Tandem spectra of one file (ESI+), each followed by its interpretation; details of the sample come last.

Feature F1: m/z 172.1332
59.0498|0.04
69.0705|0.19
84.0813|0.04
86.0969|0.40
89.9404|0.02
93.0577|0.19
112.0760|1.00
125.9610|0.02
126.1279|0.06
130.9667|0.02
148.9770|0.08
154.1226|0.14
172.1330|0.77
Likely formula C9H17NO2 ([M+H]+, ion C9H18NO2+). Estimated probability 0.86. Elutes at 3.8 min.
Assigned peaks: 69.0705: C5H9+ (loss of C4H9NO2); 86.0969: C5H12N+ (loss of C4H6O2); 93.0577: C6H7N+•; 112.0760: C6H10NO+ (loss of C3H8O); 126.1279: C8H16N+ (loss of CH2O2); 154.1226: C9H16NO+ (loss of H2O); 172.1330: precursor

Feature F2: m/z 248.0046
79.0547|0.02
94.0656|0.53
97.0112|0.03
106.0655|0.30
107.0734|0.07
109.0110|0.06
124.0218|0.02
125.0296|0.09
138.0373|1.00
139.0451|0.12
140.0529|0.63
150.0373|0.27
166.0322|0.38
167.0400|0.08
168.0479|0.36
Likely formula C8H9NO4S2 ([M+H]+, ion C8H10NO4S2+). Estimated probability 0.75. Elutes at 3.7 min.
Chance of each structure for C8H9NO4S2 [M+H]+: 0.12 CN(C=O)c1ccccc1SS(=O)(=O)O (in silico); 0.88 other
Assigned peaks: 94.0656: C6H8N+ (loss of C2H2O4S2); 106.0655: C7H8N+ (loss of CH2O4S2); 109.0110: C6H5S+ (loss of C2H5NO4S); 138.0373: C7H8NS+ (loss of CH2O4S); 139.0451: C7H9NS+•; 140.0529: C7H10NS+ (loss of CO4S); 150.0373: C8H8NS+ (loss of H2O4S); 166.0322: C8H8NOS+ (loss of H2O3S); 168.0479: C8H10NOS+ (loss of SO3)

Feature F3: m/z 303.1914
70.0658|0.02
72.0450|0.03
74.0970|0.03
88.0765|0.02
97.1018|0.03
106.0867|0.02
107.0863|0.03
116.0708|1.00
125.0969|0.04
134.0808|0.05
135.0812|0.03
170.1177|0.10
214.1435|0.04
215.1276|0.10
Likely formula C14H26N2O5 ([M+H]+, ion C14H27N2O5+). Estimated probability 0.71. Elutes at 3.7 min.
Assigned peaks: 116.0708: C5H10NO2+ (loss of C9H17NO3); 134.0808: C5H12NO3+ (loss of C9H15NO2); 170.1177: C9H16NO2+ (loss of C5H11NO3); 214.1435: C11H20NO3+ (loss of C3H7NO2); 215.1276: C11H19O4+ (loss of C3H8N2O)

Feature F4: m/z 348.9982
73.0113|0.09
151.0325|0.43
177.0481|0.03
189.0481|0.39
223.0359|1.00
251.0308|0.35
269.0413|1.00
Likely formula C11H12N2O5S3 ([M+H]+, ion C11H13N2O5S3+). Class: Carboxylic acids and derivatives. Estimated probability 0.96. Elutes at 3.8 min.
Assigned peaks: 73.0113: C3H5S+; 151.0325: C7H7N2S+ (loss of C4H6O5S2); 189.0481: C10H9N2S+ (loss of CH4O5S2); 223.0359: C10H11N2S2+ (loss of CH2O5S); 251.0308: C11H11N2OS2+ (loss of H2O4S); 269.0413: C11H13N2O2S2+ (loss of SO3)

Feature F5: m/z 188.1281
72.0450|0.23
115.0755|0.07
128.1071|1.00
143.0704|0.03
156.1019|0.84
Ion formula C9H18NO3+; adduct and structure open. Estimated probability 0.99. Elutes at 3.6 min.
Assigned peaks: 72.0450: C3H6NO+ (loss of C6H12O2); 115.0755: C6H11O2+ (loss of C3H7NO); 128.1071: C7H14NO+ (loss of C2H4O2); 156.1019: C8H14NO2+ (loss of CH4O)

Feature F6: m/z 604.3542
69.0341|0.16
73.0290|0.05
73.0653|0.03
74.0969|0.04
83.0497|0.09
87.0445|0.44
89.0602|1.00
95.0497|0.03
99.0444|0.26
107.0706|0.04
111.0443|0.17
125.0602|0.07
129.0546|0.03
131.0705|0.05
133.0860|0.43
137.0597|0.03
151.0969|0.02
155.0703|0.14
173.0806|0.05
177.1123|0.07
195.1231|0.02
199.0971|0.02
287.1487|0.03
Likely formula C26H50O14 ([M+NH4]+, ion C26H54NO14+). Estimated probability 0.95. Elutes at 3.7 min.
Assigned peaks: 69.0341: C4H5O+; 73.0290: C3H5O2+; 83.0497: C5H7O+; 87.0445: C4H7O2+; 89.0602: C4H9O2+; 99.0444: C5H7O2+; 111.0443: C6H7O2+; 125.0602: C7H9O2+; 131.0705: C6H11O3+; 133.0860: C6H13O3+; 155.0703: C8H11O3+; 173.0806: C8H13O4+; 177.1123: C8H17O4+

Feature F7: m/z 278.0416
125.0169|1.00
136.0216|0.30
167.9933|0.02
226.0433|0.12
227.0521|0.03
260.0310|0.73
Likely formula C12H11N3OS2 ([M+H]+, ion C12H12N3OS2+). Class: Benzothiazoles. Estimated probability 0.95. Elutes at 3.6 min.
Assigned peaks: 125.0169: C5H5N2S+ (loss of C7H7NOS); 136.0216: C7H6NS+ (loss of C5H6N2OS); 226.0433: C12H8N3S+ (loss of H4OS); 260.0310: C12H10N3S2+ (loss of H2O)

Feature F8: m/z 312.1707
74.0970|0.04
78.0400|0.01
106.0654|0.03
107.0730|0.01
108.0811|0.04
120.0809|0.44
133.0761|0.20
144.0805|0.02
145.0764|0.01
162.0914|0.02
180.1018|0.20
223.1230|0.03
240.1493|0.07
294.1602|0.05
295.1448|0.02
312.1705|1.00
Ion formula C18H22N3O2+; adduct and structure open. Estimated probability 1.00. Elutes at 3.8 min.
Assigned peaks: 74.0970: C4H12N+; 106.0654: C7H8N+; 108.0811: C7H10N+; 120.0809: C8H10N+ (loss of C10H12N2O2); 133.0761: C8H9N2+ (loss of C10H13NO2); 162.0914: C10H12NO+ (loss of C8H10N2O); 180.1018: C10H14NO2+ (loss of C8H8N2); 223.1230: C15H15N2+ (loss of C3H7NO2); 240.1493: C15H18N3+ (loss of C3H4O2); 294.1602: C18H20N3O+ (loss of H2O); 295.1448: C18H19N2O2+ (loss of NH3); 312.1705: precursor

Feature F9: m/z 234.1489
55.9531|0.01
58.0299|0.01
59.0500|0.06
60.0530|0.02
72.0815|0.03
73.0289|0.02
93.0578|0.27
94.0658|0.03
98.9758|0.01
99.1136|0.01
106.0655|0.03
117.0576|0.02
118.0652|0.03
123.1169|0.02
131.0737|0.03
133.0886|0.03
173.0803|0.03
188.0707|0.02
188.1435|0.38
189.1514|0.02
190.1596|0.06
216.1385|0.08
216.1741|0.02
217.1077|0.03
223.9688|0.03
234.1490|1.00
Ion formula C14H20NO2+; adduct and structure open. Estimated probability 0.99. Elutes at 3.8 min.
Assigned peaks: 59.0500: C3H7O+ (loss of C11H13NO); 72.0815: C4H10N+ (loss of C10H10O2); 73.0289: C3H5O2+ (loss of C11H15N); 93.0578: C6H7N+•; 94.0658: C6H8N+ (loss of C8H12O2); 106.0655: C7H8N+ (loss of C7H12O2); 118.0652: C8H8N+ (loss of C6H12O2); 123.1169: C9H15+ (loss of C5H5NO2); 188.1435: C13H18N+ (loss of CH2O2); 190.1596: C13H20N+ (loss of CO2); 216.1385: C14H18NO+ (loss of H2O); 234.1490: precursor

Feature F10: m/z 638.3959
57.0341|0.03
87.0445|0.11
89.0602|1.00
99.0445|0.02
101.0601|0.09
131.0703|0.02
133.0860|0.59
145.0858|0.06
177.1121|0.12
Likely formula C27H56O15 ([M+NH4]+, ion C27H60NO15+). Estimated probability 0.96. Elutes at 3.6 min.
Chance of each structure for C27H56O15 [M+NH4]+: 0.11 OCCOCCOCCOCCOCCOCCOCCOCCOCCOCCOCCOCOCCOCCO; 0.10 OCCOCCOCCOCCOCCOCCOCC(O)COCCOCCOCCOCCOCCOCCO (in silico); 0.79 other
Assigned peaks: 87.0445: C4H7O2+; 89.0602: C4H9O2+; 101.0601: C5H9O2+; 133.0860: C6H13O3+; 145.0858: C7H13O3+; 177.1121: C8H17O4+

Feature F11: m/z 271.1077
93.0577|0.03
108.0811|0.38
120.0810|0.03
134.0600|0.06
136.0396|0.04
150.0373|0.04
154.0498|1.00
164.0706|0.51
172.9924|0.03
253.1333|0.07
Ion formula C15H15N2O3+; adduct and structure open. Estimated probability 0.98. Elutes at 3.7 min.
Assigned peaks: 108.0811: C7H10N+ (loss of C8H5NO3); 134.0600: C8H8NO+ (loss of C7H7NO2); 136.0396: C7H6NO2+ (loss of C8H9NO); 154.0498: C7H8NO3+ (loss of C8H7N); 164.0706: C9H10NO2+ (loss of C6H5NO)

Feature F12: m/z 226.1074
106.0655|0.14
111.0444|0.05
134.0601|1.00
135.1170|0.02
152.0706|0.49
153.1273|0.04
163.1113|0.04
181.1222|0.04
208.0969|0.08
Likely formula C11H15NO4 ([M+H]+, ion C11H16NO4+). Estimated probability 0.98. Elutes at 3.6 min.
Assigned peaks: 106.0655: C7H8N+ (loss of C4H8O4); 111.0444: C6H7O2+ (loss of C5H9NO2); 134.0601: C8H8NO+ (loss of C3H8O3); 152.0706: C8H10NO2+ (loss of C3H6O2); 208.0969: C11H14NO3+ (loss of H2O)

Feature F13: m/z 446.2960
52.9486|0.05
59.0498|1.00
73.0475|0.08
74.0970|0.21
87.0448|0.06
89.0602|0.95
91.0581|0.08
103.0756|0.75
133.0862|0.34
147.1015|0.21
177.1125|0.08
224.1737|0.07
Ion formula C19H44NO10+; adduct and structure open. Class: Organooxygen compounds. Estimated probability 0.96. Elutes at 3.7 min.
Assigned peaks: 59.0498: C3H7O+; 87.0448: C4H7O2+; 89.0602: C4H9O2+; 103.0756: C5H11O2+; 133.0862: C6H13O3+; 147.1015: C7H15O3+; 177.1125: C8H17O4+

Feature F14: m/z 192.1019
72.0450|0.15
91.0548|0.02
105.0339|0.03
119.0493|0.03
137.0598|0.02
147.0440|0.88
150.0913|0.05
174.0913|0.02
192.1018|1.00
Ion formula C11H14NO2+; adduct and structure open. Estimated probability 1.00. Elutes at 3.7 min.
Assigned peaks: 72.0450: C3H6NO+ (loss of C8H8O); 147.0440: C9H7O2+ (loss of C2H7N); 150.0913: C9H12NO+ (loss of C2H2O); 192.1018: precursor

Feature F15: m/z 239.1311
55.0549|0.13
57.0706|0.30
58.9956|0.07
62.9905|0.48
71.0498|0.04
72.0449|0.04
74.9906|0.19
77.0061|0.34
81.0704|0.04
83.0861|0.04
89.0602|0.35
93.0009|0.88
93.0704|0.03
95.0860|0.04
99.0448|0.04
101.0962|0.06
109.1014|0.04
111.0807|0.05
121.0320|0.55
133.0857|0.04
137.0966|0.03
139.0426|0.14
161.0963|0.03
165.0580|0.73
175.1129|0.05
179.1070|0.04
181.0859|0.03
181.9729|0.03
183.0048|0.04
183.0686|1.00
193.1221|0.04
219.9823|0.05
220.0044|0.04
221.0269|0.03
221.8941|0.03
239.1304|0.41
Likely formula C10H22O4S ([M+H]+, ion C10H23O4S+). Estimated probability 0.84. Elutes at 3.6 min.
Assigned peaks: 55.0549: C4H7+ (loss of C6H16O4S); 57.0706: C4H9+ (loss of C6H14O4S); 58.9956: C2H3S+ (loss of C8H20O4); 62.9905: CH3OS+ (loss of C9H20O3); 74.9906: C2H3OS+ (loss of C8H20O3); 77.0061: C2H5OS+ (loss of C8H18O3); 81.0704: C6H9+ (loss of C4H14O4S); 89.0602: C4H9O2+ (loss of C6H14O2S); 93.0009: C2H5O2S+ (loss of C8H18O2); 101.0962: C6H13O+ (loss of C4H10O3S); 111.0807: C7H11O+ (loss of C3H12O3S); 121.0320: C4H9O2S+ (loss of C6H14O2); 139.0426: C4H11O3S+ (loss of C6H12O); 165.0580: C6H13O3S+ (loss of C4H10O); 183.0686: C6H15O4S+ (loss of C4H8); 239.1304: precursor

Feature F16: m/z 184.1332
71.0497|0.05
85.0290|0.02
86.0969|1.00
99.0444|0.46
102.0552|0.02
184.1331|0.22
Ion formula C10H18NO2+; adduct and structure open. Estimated probability 1.00. Elutes at 3.6 min.
Assigned peaks: 71.0497: C4H7O+ (loss of C6H11NO); 86.0969: C5H12N+ (loss of C5H6O2); 99.0444: C5H7O2+ (loss of C5H11N); 184.1331: precursor

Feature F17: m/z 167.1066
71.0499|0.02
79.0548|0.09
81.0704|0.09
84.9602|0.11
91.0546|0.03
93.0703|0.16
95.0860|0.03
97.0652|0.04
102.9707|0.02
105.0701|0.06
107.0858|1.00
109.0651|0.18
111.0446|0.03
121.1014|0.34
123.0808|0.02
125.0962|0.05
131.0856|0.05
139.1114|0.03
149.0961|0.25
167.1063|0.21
Ion formula C10H15O2+; adduct and structure open. Estimated probability 1.00. Elutes at 3.7 min.
Assigned peaks: 79.0548: C6H7+ (loss of C4H8O2); 81.0704: C6H9+ (loss of C4H6O2); 93.0703: C7H9+ (loss of C3H6O2); 105.0701: C8H9+ (loss of C2H6O2); 107.0858: C8H11+ (loss of C2H4O2); 109.0651: C7H9O+ (loss of C3H6O); 121.1014: C9H13+ (loss of CH2O2); 125.0962: C8H13O+ (loss of C2H2O); 131.0856: C10H11+ (loss of 2 H2O); 149.0961: C10H13O+ (loss of H2O); 167.1063: precursor

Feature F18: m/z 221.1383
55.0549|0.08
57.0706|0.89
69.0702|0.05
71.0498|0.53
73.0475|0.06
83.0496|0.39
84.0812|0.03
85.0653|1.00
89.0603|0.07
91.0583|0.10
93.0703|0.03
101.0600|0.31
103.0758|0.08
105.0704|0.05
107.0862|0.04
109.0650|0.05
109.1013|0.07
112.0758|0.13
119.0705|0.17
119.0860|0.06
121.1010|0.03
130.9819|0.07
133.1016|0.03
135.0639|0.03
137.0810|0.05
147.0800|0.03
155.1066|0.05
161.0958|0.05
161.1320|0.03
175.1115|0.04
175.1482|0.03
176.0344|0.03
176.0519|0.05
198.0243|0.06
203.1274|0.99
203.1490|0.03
Likely formula C10H20O5 ([M+H]+, ion C10H21O5+). Estimated probability 1.00. Elutes at 3.5 min.
Assigned peaks: 55.0549: C4H7+ (loss of C6H14O5); 57.0706: C4H9+ (loss of C6H12O5); 69.0702: C5H9+ (loss of C5H12O5); 71.0498: C4H7O+ (loss of C6H14O4); 83.0496: C5H7O+ (loss of C5H14O4); 85.0653: C5H9O+ (loss of C5H12O4); 89.0603: C4H9O2+ (loss of C6H12O3); 101.0600: C5H9O2+ (loss of C5H12O3); 103.0758: C5H11O2+ (loss of C5H10O3); 105.0704: C8H9+ (loss of C2H12O5); 107.0862: C8H11+ (loss of C2H10O5); 109.0650: C7H9O+ (loss of C3H12O4); 109.1013: C8H13+ (loss of C2H8O5); 119.0705: C5H11O3+ (loss of C5H10O2); 119.0860: C9H11+ (loss of CH10O5); 137.0810: C5H13O4+ (loss of C5H8O); 155.1066: C9H15O2+ (loss of CH6O3); 203.1274: C10H19O4+ (loss of H2O)

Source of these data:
Acquired on: Q Exactive HF
Preparation in this study: Culture supernatant extracted by solid phase extraction (PPL); untargeted LC-MS/MS on Q Exactive HF.
Material: culture supernatant
Extract: solid phase extraction (PPL)
Title: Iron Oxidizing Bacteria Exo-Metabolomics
